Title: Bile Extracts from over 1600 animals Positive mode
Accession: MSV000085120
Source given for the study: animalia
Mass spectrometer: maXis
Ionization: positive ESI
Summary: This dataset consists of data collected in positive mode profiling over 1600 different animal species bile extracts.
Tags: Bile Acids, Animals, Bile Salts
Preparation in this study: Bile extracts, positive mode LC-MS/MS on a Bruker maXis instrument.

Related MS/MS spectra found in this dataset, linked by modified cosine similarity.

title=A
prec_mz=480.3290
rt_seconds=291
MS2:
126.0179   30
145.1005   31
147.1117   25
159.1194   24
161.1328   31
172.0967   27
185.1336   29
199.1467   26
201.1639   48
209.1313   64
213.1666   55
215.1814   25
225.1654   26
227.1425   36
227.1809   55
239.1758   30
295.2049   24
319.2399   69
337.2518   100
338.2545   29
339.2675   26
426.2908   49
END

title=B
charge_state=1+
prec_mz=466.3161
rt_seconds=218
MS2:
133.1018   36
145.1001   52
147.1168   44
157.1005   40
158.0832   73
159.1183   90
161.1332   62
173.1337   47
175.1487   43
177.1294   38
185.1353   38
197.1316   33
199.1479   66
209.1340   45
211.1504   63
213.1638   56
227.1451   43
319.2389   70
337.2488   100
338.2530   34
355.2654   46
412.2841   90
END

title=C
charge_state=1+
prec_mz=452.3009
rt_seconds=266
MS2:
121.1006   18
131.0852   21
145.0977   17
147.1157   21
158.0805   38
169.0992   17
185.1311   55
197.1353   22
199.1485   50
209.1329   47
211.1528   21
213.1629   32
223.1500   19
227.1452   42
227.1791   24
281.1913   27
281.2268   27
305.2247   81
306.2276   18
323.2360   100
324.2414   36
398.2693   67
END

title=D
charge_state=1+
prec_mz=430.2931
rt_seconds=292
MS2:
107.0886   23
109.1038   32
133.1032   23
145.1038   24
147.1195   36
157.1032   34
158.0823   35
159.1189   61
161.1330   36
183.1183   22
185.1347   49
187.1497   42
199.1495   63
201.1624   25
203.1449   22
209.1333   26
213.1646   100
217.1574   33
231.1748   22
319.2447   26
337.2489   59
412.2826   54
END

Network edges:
D to B: +36.0230, +H4O2
B to A: +14.0129, +CH2
C to B: +14.0152, +CH2

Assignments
B: C26H43NO6, [M+H]+: glycocholic acid or an isomer (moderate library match). CC(CCC(=O)NCC(=O)O)C1CCC2C3C(O)CC4CC(O)CCC4(C)C3CC(O)C12C. Compound class: Steroids and steroid derivatives.
D: Ion formula C26H40NO4+; adduct and structure open. Class: Steroids and steroid derivatives.
A: Propagated from B (+CH2): C27H45NO6 as [M+H]+. Most simply one more CH2 (methylated form or homolog), position undetermined.
C: Ion formula C25H42NO6+; adduct and structure open. Class: Steroids and steroid derivatives.
